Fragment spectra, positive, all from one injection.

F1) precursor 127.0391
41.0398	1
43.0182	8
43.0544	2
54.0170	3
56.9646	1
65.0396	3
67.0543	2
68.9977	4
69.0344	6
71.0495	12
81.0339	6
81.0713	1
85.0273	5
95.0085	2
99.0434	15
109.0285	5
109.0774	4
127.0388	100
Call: Ion formula C6H7O3+; adduct and structure open. Likely class: Pyrans. It comes off at 38 s.

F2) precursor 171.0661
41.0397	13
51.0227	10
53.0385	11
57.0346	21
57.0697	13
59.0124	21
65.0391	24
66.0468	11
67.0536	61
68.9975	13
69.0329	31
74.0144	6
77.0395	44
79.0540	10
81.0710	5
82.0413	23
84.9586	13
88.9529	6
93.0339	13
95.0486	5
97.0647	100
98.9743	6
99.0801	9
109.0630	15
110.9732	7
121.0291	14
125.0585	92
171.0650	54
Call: Likely formula C8H10O4 ([M+H]+, ion C8H11O4+). It comes off at 55 s.
Candidates for C8H10O4 [M+H]+, with the chance of each: 5-(hydroxymethyl)-4-methoxy-6-methylpyran-2-one, COc1cc(=O)oc(C)c1CO, p=18%; Pyrenocine R, COc1cc(=O)oc(CO)c1C, p=4%; 5-hydroxy-4-methoxy-5-prop-1-en-2-ylfuran-2-one, C=C(C)C1(O)OC(=O)C=C1OC, p=4%; other, p=74%

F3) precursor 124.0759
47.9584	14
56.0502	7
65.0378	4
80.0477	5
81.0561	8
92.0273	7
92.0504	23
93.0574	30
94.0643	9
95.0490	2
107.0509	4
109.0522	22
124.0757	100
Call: Main product ions: 95.0490 C6H7O+, 94.0643 C6H8N+, 92.0504 C6H6N+, 80.0477 C5H6N+, 65.0378 C5H5+, 56.0502 C3H6N+. Ion formula C7H10NO+; adduct and structure open. May be an in-source fragment. It comes off at 63 s.

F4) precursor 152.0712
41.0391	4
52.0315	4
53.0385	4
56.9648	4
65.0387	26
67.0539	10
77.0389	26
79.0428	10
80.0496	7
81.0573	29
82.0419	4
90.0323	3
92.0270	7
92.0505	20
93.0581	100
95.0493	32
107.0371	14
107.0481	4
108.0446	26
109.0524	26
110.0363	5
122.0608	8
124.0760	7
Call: Ion formula C8H10NO2+; adduct and structure open. Likely class: Benzene and substituted derivatives. It comes off at 64 s.

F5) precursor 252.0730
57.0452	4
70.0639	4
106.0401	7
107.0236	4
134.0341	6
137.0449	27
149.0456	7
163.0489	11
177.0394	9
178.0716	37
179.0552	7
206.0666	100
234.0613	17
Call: Likely formula C9H9N5O4 ([M+H]+, ion C9H10N5O4+). It comes off at 68 s.
Candidates for C9H9N5O4 [M+H]+, with the chance of each: 2-amino-4-methoxy-8-methyl-7-oxopteridine-6-carboxylic acid, COc1nc(N)nc2c1nc(C(=O)O)c(=O)n2C, p=9%; 2-amino-3,8-dimethyl-4,7-dioxopteridine-6-carboxylic acid, Cn1c(N)nc2c(nc(C(=O)O)c(=O)n2C)c1=O, p=8%; Cn1c(=O)c(CC(=O)O)nc2c(O)nc(=N)[nH]c21 (in silico), p=5%; other, p=78%

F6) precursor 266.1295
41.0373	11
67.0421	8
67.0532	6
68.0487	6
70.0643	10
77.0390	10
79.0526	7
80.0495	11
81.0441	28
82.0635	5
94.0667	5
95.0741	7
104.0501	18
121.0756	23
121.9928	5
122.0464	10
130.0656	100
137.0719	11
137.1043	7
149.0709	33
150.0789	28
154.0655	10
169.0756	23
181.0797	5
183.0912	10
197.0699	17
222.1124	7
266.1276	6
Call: Likely formula C16H15N3O ([M+H]+, ion C16H16N3O+). It comes off at 69 s.

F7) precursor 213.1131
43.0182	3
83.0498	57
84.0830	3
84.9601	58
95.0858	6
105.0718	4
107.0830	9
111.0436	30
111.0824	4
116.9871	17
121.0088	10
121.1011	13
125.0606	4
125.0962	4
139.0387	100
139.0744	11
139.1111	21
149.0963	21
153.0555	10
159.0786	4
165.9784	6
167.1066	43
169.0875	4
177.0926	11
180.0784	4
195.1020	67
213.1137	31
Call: Assigned ions: 195.1020 C11H15O3+, 167.1066 C10H15O2+, 139.1111 C9H15O+, 139.0387 C7H7O3+, 111.0436 C6H7O2+, 83.0498 C5H7O+. Likely formula C11H16O4 ([M+H]+, ion C11H17O4+). It comes off at 70 s.
Candidates for C11H16O4 [M+H]+, with the chance of each: Germicidin O, Cc1c(C(C)C(C)O)oc(=O)c(C)c1O, p=44%; Germicidin N, CCc1c(O)cc(C(C)C(C)O)oc1=O, p=9%; other, p=47%

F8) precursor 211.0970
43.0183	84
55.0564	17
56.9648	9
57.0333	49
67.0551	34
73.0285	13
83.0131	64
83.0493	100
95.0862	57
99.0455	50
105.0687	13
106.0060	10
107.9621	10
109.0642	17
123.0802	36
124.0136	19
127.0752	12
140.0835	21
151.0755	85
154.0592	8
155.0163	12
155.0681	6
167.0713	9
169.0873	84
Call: Likely formula C11H14O4 ([M+H]+, ion C11H15O4+). It comes off at 82 s.
Candidates for C11H14O4 [M+H]+, with the chance of each: 4-acetyl-2,2,6-trimethylcyclohexane-1,3,5-trione, CC(=O)C1C(=O)C(C)C(=O)C(C)(C)C1=O, p=23%; Tetraketide, CC(=O)C(C)c1oc(=O)c(C)c(O)c1C, p=21%; other, p=56%

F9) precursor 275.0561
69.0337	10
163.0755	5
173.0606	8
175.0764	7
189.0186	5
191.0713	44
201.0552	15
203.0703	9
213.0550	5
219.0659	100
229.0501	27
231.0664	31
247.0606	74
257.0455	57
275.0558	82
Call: Fragment formulas: 257.0455 C14H9O5+, 247.0606 C13H11O5+, 219.0659 C12H11O4+. Likely formula C14H10O6 ([M+H]+, ion C14H11O6+). It comes off at 84 s.
Candidates for C14H10O6 [M+H]+, with the chance of each: 3,4,8,9-tetrahydroxy-1-methylbenzo[c]chromen-6-one, Cc1cc(O)c(O)c2oc(=O)c3cc(O)c(O)cc3c12, p=6%; 3,4,9,10-tetrahydroxy-8-methylbenzo[c]chromen-6-one, Cc1cc2c(=O)oc3c(O)c(O)ccc3c2c(O)c1O, p=4%; 1,2,3-trihydroxy-6-methoxyxanthen-9-one, COc1ccc2c(=O)c3c(O)c(O)c(O)cc3oc2c1, p=4%; other, p=86%

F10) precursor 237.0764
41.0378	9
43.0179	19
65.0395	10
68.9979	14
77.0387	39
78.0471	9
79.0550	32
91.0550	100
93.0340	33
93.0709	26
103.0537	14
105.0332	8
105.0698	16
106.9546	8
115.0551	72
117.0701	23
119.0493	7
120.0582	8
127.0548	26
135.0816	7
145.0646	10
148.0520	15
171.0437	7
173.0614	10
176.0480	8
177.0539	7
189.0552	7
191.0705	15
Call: Fragments: 115.0551 C9H7+, 91.0550 C7H7+. Likely formula C12H12O5 ([M+H]+, ion C12H13O5+). It comes off at 92 s.

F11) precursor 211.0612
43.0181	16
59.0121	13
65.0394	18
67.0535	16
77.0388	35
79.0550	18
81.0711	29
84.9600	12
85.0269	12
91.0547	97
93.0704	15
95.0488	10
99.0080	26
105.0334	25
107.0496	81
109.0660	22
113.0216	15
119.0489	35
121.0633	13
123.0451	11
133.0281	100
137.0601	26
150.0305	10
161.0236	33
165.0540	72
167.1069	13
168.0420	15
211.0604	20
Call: Best ion formula, uncertain: C10H11O5+. It comes off at 101 s.

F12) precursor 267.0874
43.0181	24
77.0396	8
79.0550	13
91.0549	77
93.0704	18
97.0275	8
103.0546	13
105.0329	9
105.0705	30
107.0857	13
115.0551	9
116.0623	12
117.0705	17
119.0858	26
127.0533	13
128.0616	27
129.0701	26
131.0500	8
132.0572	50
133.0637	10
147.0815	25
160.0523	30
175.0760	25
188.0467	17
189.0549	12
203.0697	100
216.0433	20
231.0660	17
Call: Likely formula C13H14O6 ([M+H]+, ion C13H15O6+). It comes off at 117 s.

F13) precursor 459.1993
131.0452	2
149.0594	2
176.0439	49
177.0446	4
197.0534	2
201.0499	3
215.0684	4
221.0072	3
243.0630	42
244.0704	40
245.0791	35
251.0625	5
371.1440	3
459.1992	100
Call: Likely formula C23H32O8 ([M+Na]+, ion C23H32NaO8+). It comes off at 126 s.
Candidates for C23H32O8 [M+Na]+, with the chance of each: 10,11-dihydroxy-citreoviridin, COc1cc(=O)oc(C=CC=CC(O)C(O)C(C)=CC2(C)OC(C)C(C)(O)C2O)c1C, p=48%; CCC1OC2(C)C(O)C(CC(O)C=CC=Cc3oc(=O)cc(OC)c3C)OC1(C)C2O, p=10%; other, p=42%

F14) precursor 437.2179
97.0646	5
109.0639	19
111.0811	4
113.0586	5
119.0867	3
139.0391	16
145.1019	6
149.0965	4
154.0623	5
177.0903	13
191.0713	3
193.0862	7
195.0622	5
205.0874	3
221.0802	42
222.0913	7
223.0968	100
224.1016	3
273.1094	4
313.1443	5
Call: Likely formula C23H32O8 ([M+H]+, ion C23H33O8+). It comes off at 129 s.
Candidates for C23H32O8 [M+H]+, with the chance of each: 10,11-dihydroxy-citreoviridin, COc1cc(=O)oc(C=CC=CC(O)C(O)C(C)=CC2(C)OC(C)C(C)(O)C2O)c1C, p=38%; CCC1OC2(C)C(O)C(CC(O)C=CC=Cc3oc(=O)cc(OC)c3C)OC1(C)C2O, p=8%; other, p=54%

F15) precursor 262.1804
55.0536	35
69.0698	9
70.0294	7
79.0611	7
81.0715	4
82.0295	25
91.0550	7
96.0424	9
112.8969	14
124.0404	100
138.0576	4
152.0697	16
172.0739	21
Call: Peaks explained: 124.0404 C6H6NO2+, 82.0295 C4H4NO+, 55.0536 C4H7+. Likely formula C16H23NO2 ([M+H]+, ion C16H24NO2+). It comes off at 132 s.
Candidates for C16H23NO2 [M+H]+, with the chance of each: deoxy-PF1140, CC1CC(C)C2c3c(ccnc3O)OC(C)C2(C)C1, p=29%; C=CC1(C)CC(C)CC(C)C1c1c(O)cc[nH]c1=O, p=19%; Hypocrellutin B, CC1CC(C)C2c3c(cc[nH]c3=O)OC(C)(C1)C2C, p=14%; Hypocrellutin C, CC1CC(C)C2c3c(O)ccnc3OC(C)(C1)C2C, p=9%; other, p=29%

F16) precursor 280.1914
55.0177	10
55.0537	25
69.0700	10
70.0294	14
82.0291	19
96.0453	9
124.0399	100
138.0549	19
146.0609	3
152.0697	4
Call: Fragment formulas: 138.0549 C7H8NO2+, 124.0399 C6H6NO2+, 55.0537 C4H7+. Likely formula C16H25NO3 ([M+H]+, ion C16H26NO3+). It comes off at 132 s.
Candidates for C16H25NO3 [M+H]+, with the chance of each: deoxyakanthomycin, CC1CC(C)C(c2c(O)ccnc2O)C(C)C(C)(O)C1, p=21%; other, p=79%

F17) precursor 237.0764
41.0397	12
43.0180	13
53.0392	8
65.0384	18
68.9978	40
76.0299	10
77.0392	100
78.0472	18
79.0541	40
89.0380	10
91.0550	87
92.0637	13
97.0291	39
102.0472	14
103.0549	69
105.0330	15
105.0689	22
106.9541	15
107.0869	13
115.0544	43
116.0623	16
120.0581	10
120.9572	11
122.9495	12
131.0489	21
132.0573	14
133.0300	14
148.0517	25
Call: Fragments: 91.0550 C7H7+, 77.0392 C6H5+. Likely formula C12H12O5 ([M+H]+, ion C12H13O5+). It comes off at 133 s.

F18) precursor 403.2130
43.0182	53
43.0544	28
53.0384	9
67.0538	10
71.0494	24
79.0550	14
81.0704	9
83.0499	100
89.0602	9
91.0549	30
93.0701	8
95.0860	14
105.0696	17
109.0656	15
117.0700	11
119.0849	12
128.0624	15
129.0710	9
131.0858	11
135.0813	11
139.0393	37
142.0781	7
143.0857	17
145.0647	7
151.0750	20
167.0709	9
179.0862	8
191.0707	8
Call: Ion formula C23H31O6+; adduct and structure open. Likely class: Pyrans. It comes off at 155 s.

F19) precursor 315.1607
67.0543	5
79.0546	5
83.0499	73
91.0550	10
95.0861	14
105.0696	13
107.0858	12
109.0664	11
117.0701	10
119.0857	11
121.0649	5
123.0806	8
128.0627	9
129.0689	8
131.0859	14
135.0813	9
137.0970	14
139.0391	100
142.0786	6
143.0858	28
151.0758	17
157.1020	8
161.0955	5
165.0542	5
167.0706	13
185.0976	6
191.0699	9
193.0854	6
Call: Ion formula C19H23O4+; adduct and structure open. May be an in-source fragment. It comes off at 155 s.

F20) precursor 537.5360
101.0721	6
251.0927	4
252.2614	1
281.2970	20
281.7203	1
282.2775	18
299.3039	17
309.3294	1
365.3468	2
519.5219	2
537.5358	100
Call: Likely formula C34H68N2O2 ([M+H]+, ion C34H69N2O2+). Likely class: Fatty Acyls. It comes off at 165 s.
Candidates for C34H68N2O2 [M+H]+, with the chance of each: N-[2-(hexadecanoylamino)ethyl]hexadecanamide, CCCCCCCCCCCCCCCC(=O)NCCNC(=O)CCCCCCCCCCCCCCC, p=46%; 2-hexyl-N-[2-(2-hexyldecanoylamino)ethyl]decanamide, CCCCCCCCC(CCCCCC)C(=O)NCCNC(=O)C(CCCCCC)CCCCCCCC, p=3%; other, p=51%

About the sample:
Organism: Penicillium manginii
Mass spectrometer: 6545 Q-TOF LC/MS
Sample metadata: extract: diluted in acetonitrile; strain: 31230; time: 11 days; medium: CY90; genotype: wild type
Title: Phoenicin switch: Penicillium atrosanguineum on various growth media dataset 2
Tags: Penicillium, phoenicin
